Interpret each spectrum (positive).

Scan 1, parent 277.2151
55.055   18 C4H7+, 57.071   17 C4H9+, 67.054   43 C5H7+, 79.054   100 C6H7+, 81.070   96 C6H9+, 85.065   28 C5H9O+, 93.069   56 C7H9+, 97.101   20 C7H13+, 105.068   16, 107.086   69 C8H11+, 109.099   23, 121.101   38 C9H13+, 135.117   23 C10H15+, 149.129   39, 161.097   22 C11H13O+, 175.145   49, 209.155   17 C13H21O2+, 277.213   30 precursor
-> Composition C18H29O2+; not identified further. Class: Fatty Acyls.

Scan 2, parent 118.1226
44.050   60 C2H6N+, 45.034   36 C2H5O+, 46.066   4 C2H8N+, 55.936   5, 58.066   100 C3H8N+, 59.074   35, 70.063   3, 72.080   30 C4H10N+, 72.937   24, 73.937   7, 74.095   14 C4H12N+, 76.931   2, 91.054   10, 100.112   60 C6H14N+
-> [M+H]+ of C6H15NO. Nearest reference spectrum N,N-Diethylethanolamine, CCN(CC)CCO; the fit is partial, so an isomer is as likely. Belongs to Organic nitrogen compounds > Organonitrogen compounds. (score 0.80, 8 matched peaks).

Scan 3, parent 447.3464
81.070   24 C6H9+, 83.086   28 C6H11+, 95.086   43 C7H11+, 109.100   34 C8H13+, 131.084   17 C10H11+, 135.116   19 C10H15+, 189.162   19 C14H21+, 205.156   17, 289.216   17 C19H29O2+, 299.235   16 C21H31O+, 303.230   20 C20H31O2+, 315.226   25, 387.323   31 C26H43O2+, 401.338   80 C27H45O2+, 402.340   19, 411.325   83 C28H43O2+, 429.334   86 C28H45O3+, 447.343   100 precursor
-> Best ion formula, uncertain: C28H47O4+.

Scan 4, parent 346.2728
43.055   46 C3H7+, 67.054   44 C5H7+, 69.069   34 C5H9+, 79.054   50 C6H7+, 81.070   43 C6H9+, 91.054   100 C7H7+, 93.070   80 C7H9+, 105.069   65 C8H9+, 107.086   40 C8H11+, 117.070   79 C9H9+, 119.085   41 C9H11+, 129.069   52 C10H9+, 131.085   83 C10H11+, 133.102   34 C10H13+, 143.085   54 C11H11+, 145.100   66 C11H13+, 157.100   34 C12H13+, 171.116   35 C13H15+
-> Composition C22H36NO2+; not identified further.

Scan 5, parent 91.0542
41.039   10 C3H5+, 43.038   2, 45.034   4, 51.023   13 C4H3+, 53.039   5 C4H5+, 62.015   3, 62.964   3, 63.020   2, 65.038   100 C5H5+, 91.053   37 precursor
-> Composition C7H7+; not identified further.

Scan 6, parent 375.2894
57.070   23 C4H9+, 69.069   21 C5H9+, 81.069   25 C6H9+, 109.101   23 C8H13+, 147.116   32 C11H15+, 161.130   47, 163.148   21 C12H19+, 175.147   28 C13H19+, 227.174   23, 231.210   48 C17H27+, 259.206   23 C18H27O+, 273.220   27 C19H29O+, 277.214   37 C18H29O2+, 297.254   34, 315.266   32 C22H35O+, 329.282   30 C23H37O+, 357.277   100 C24H37O2+, 375.286   31 precursor
-> Composition C24H39O3+; not identified further.

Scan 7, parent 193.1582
43.018   31 C2H3O+, 43.053   22 C3H7+, 55.055   65 C4H7+, 58.042   28, 69.070   100 C5H9+, 79.052   42, 93.067   26, 95.047   21, 95.084   34 C7H11+, 97.063   34, 107.085   62 C8H11+, 109.064   93 C7H9O+, 109.098   22, 111.079   21 C7H11O+, 123.080   43 C8H11O+, 133.102   21 C10H13+, 136.929   24, 175.145   26
-> Likely formula C13H20O ([M+H]+, ion C13H21O+).

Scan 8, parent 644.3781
106.064   6 C7H8N+, 110.058   4, 122.059   5 C7H8NO+, 140.070   12 C7H10NO2+, 152.070   20 C8H10NO2+, 184.074   5, 188.089   16, 206.101   6 C8H16NO5+, 220.037   7 C7H11NO5P+, 341.304   77 C21H41O3+, 542.321   25 C28H49NO7P+, 543.325   5, 560.333   100 C28H51NO8P+, 561.334   11, 590.341   22, 608.355   16 C29H55NO10P+, 626.365   8 C29H57NO11P+, 644.375   22 precursor
-> Likely formula C29H58NO12P ([M+H]+, ion C29H59NO12P+). Class: Glycerophospholipids.
Candidates for C29H58NO12P [M+H]+, with the chance of each: 0.32 CCCCCCCCCCCCCCCCCC(=O)OCC(O)COP(=O)(O)OCCNCC1(O)OCC(O)C(O)C1O | 0.17 CCCCCCCCCCCCCCCCCC(=O)OC(CO)COP(=O)(O)OCCNCC1(O)OCC(O)C(O)C1O | 0.51 not listed

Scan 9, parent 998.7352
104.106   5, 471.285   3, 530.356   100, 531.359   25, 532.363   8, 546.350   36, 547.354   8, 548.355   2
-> Not annotated.

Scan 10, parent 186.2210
41.039   21 C3H5+, 44.050   6 C2H6N+, 57.070   43 C4H9+, 59.072   3, 71.087   4 C5H11+, 74.096   28 C4H12N+, 84.044   3, 86.096   2, 88.104   2, 104.108   2, 127.004   7, 128.969   2, 130.158   62 C8H20N+, 131.083   2, 171.114   3, 186.220   100 precursor
-> Composition C12H28N+; not identified further. Class: Organonitrogen compounds.

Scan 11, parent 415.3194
81.069   22 C6H9+, 83.048   10 C5H7O+, 95.085   16 C7H11+, 97.064   63 C6H9O+, 97.103   10, 109.064   71 C7H9O+, 109.100   12 C8H13+, 119.086   17 C9H11+, 123.116   10 C9H15+, 135.116   9 C10H15+, 147.118   15 C11H15+, 161.131   9 C12H17+, 255.209   9 C19H27+, 299.234   10 C21H31O+, 351.301   8, 369.313   27 C26H41O+, 397.306   44 C27H41O2+, 415.317   100 precursor
-> Composition C27H43O3+; not identified further. Class: Steroids and steroid derivatives.

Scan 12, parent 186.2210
41.038   32 C3H5+, 57.070   80 C4H9+, 69.072   2, 74.096   34 C4H12N+, 86.095   2, 87.100   2, 128.141   3, 130.158   64 C8H20N+, 144.085   3, 145.092   2, 186.220   100 precursor
-> Composition C12H28N+; not identified further. Class: Organonitrogen compounds.

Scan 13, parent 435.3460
43.055   11 C3H7+, 71.085   18 C5H11+, 81.070   8 C6H9+, 93.069   5 C7H9+, 95.085   12 C7H11+, 99.080   9 C6H11O+, 123.117   5 C9H15+, 183.098   7, 189.163   7 C14H21+, 211.131   5 C12H19O3+, 245.227   5 C18H29+, 291.233   6 C19H31O2+, 291.264   8, 293.208   13, 389.338   53 C26H45O2+, 399.325   9 C27H43O2+, 417.337   20 C27H45O3+, 435.343   100 precursor
-> Composition C27H47O4+; not identified further.

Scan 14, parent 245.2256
55.054   41 C4H7+, 57.070   50 C4H9+, 67.054   79 C5H7+, 79.054   46 C6H7+, 81.069   51 C6H9+, 91.053   100 C7H7+, 93.070   99 C7H9+, 95.085   46 C7H11+, 105.069   80 C8H9+, 107.086   34 C8H11+, 109.100   28 C8H13+, 119.085   89 C9H11+, 133.101   58 C10H13+, 135.115   25 C10H15+, 147.116   24 C11H15+, 161.132   74 C12H17+, 163.146   32, 245.226   50 precursor
-> Composition C18H29+; not identified further.

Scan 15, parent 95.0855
41.039   51 C3H5+, 43.018   4, 43.055   2, 52.019   4, 53.039   13 C4H5+, 55.054   100 C4H7+, 65.039   7 C5H5+, 67.054   50 C5H7+, 67.093   2, 68.011   2, 77.039   4, 79.054   8 C6H7+, 80.061   4, 91.055   6, 93.069   7, 95.085   14 precursor
-> Composition C7H11+; not identified further.

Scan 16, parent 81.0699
41.039   100 C3H5+, 51.023   2, 53.039   48 C4H5+, 55.053   6 C4H7+, 62.963   29, 65.039   9 C5H5+, 66.047   8, 77.038   22, 78.041   3, 79.054   40, 81.070   28 precursor
-> Best ion formula, uncertain: C6H9+.

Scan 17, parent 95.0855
41.039   15 C3H5+, 53.038   10 C4H5+, 55.019   3, 55.054   100 C4H7+, 63.997   3, 65.039   19 C5H5+, 67.054   69 C5H7+, 68.031   3, 75.023   3, 77.038   8, 79.052   6, 80.061   4, 91.055   5, 93.069   5, 95.085   13 precursor
-> Composition C7H11+; not identified further.

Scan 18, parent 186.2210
41.039   21 C3H5+, 57.070   100 C4H9+, 69.071   8, 72.081   14 C4H10N+, 74.083   6, 74.097   37 C4H12N+, 86.095   21 C5H12N+, 100.988   19, 124.997   18, 127.001   29, 130.159   98 C8H20N+, 134.067   9, 186.221   77 precursor
-> Composition C12H28N+; not identified further. Class: Organonitrogen compounds.

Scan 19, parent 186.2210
41.039   27 C3H5+, 44.050   5 C2H6N+, 57.048   5, 57.071   35 C4H9+, 74.097   23 C4H12N+, 86.098   6, 104.953   6, 114.982   2, 123.972   5, 127.005   3, 127.031   3, 130.158   59 C8H20N+, 186.221   100 precursor
-> Composition C12H28N+; not identified further. Class: Organonitrogen compounds.

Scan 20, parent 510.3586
43.055   3, 57.071   6, 72.081   100 C4H10N+, 90.091   4 C4H12NO+, 104.107   22 C5H14NO+, 109.100   4, 119.084   4 C9H11+, 127.108   3, 128.115   6, 184.073   19 C5H15NO4P+, 244.092   4, 328.235   3, 341.305   33 C21H41O3+, 343.261   3, 432.353   7, 474.367   5, 492.368   10, 510.359   17 precursor
-> Likely formula C25H52NO7P ([M+H]+, ion C25H53NO7P+). Class: Glycerophospholipids.
Candidates for C25H52NO7P [M+H]+, with the chance of each: 0.46 CCCCCCCCCCCCCCCCCC(=O)OCC(O)COP(=O)(O)OCCN(C)C | 0.03 CCCCCCCCCCCCCCCCCC(=O)OC(CO)COP(=O)(O)OCCN(C)C | 0.51 not listed

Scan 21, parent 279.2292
43.054   6 C3H7+, 55.054   10 C4H7+, 67.055   100 C5H7+, 69.070   10 C5H9+, 71.048   6 C4H7O+, 79.056   8, 81.070   76 C6H9+, 83.086   14 C6H11+, 93.071   12 C7H9+, 95.086   76 C7H11+, 97.067   8, 97.099   9, 109.101   40 C8H13+, 113.095   8 C7H13O+, 123.115   6 C9H15+, 133.101   7 C10H13+, 136.117   6, 181.122   6 C11H17O2+
-> Best ion formula, uncertain: C18H31O2+.

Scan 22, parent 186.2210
41.039   30 C3H5+, 57.070   46 C4H9+, 74.096   30 C4H12N+, 81.070   3, 86.095   6 C5H12N+, 130.159   68 C8H20N+, 141.067   4, 186.221   100 precursor
-> Composition C12H28N+; not identified further. Class: Organonitrogen compounds.

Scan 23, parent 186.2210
41.039   15 C3H5+, 44.050   3, 57.070   64 C4H9+, 71.085   3, 72.081   3 C4H10N+, 74.097   49 C4H12N+, 81.950   4, 86.096   4 C5H12N+, 99.080   3, 110.969   3, 128.143   3, 130.158   83 C8H20N+, 145.059   5, 186.220   100 precursor
-> Composition C12H28N+; not identified further. Class: Organonitrogen compounds.

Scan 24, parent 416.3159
67.054   7 C5H7+, 76.039   100 C2H6NO2+, 85.065   11 C5H9O+, 95.085   5 C7H11+, 107.084   9 C8H11+, 119.085   5 C9H11+, 145.102   8 C11H13+, 149.130   4, 159.113   6, 161.132   9 C12H17+, 163.148   5 C12H19+, 184.071   7, 187.146   6, 213.163   9 C16H21+, 215.179   6 C16H23+, 323.271   41 C24H35+, 341.281   16 C24H37O+, 416.313   8 precursor
-> Composition C26H42NO3+; not identified further. Class: Steroids and steroid derivatives.

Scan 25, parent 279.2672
55.055   37 C4H7+, 57.070   7 C4H9+, 67.055   93 C5H7+, 69.070   19 C5H9+, 71.049   6 C4H7O+, 79.055   8 C6H7+, 81.070   100 C6H9+, 83.085   19 C6H11+, 93.070   20 C7H9+, 95.085   86 C7H11+, 107.084   10 C8H11+, 109.101   38 C8H13+, 121.101   13 C9H13+, 123.116   9 C9H15+, 135.114   10, 137.132   7 C10H17+, 149.132   6 C11H17+, 219.172   7
-> Composition C19H35O+; not identified further.

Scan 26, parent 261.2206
41.039   24 C3H5+, 43.017   18 C2H3O+, 55.054   43 C4H7+, 57.034   30 C3H5O+, 67.055   100 C5H7+, 69.070   21 C5H9+, 77.038   20 C6H5+, 79.054   37 C6H7+, 81.070   39 C6H9+, 83.084   24, 91.055   27 C7H7+, 93.069   30 C7H9+, 95.086   41 C7H11+, 104.998   18, 105.070   20 C8H9+, 107.086   24 C8H11+, 109.100   15 C8H13+, 201.167   27
-> Likely formula C18H28O ([M+H]+, ion C18H29O+).

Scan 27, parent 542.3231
86.096   27 C5H12N+, 104.107   26 C5H14NO+, 105.109   2, 146.981   62 C2H5NaO4P+, 184.073   9, 337.272   12, 338.273   2, 359.256   7, 483.247   100 C23H41NaO7P+, 484.249   9, 542.323   57 precursor
-> Likely formula C26H50NO7P ([M+Na]+, ion C26H50NNaO7P+). Class: Glycerophospholipids.

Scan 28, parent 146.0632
41.039   51 C3H5+, 57.934   16, 59.931   9, 60.938   5, 67.935   2, 69.070   100 C5H9+, 70.028   3, 70.066   3, 84.080   6 C5H10N+, 86.092   3, 91.052   3, 95.073   2, 103.971   3, 112.075   43 C6H10NO+, 128.052   8 C6H10NS+, 146.062   32 precursor
-> Likely formula C6H11NOS ([M+H]+, ion C6H12NOS+).
Candidates for C6H11NOS [M+H]+, with the chance of each: 0.48 piperidine-1-carbothioic S-acid, O=C(S)N1CCCCC1 | 0.52 not listed

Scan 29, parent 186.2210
41.039   42, 44.050   3, 57.070   52 C4H9+, 67.054   3, 69.071   5, 72.081   4 C4H10N+, 74.096   29 C4H12N+, 128.143   10 C8H18N+, 130.159   77 C8H20N+, 186.220   100 precursor
-> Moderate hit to Tributylamine, CCCCN(CCCC)CCCC; C12H27N as [M+H]+. The formula is firmer than the structure. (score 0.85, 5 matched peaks).

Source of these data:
Organism or sample type: Homo sapiens
Instrument: 6545 Q-TOF LC/MS
Dataset: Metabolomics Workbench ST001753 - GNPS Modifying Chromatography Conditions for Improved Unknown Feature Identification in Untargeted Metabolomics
Tags: GNPS
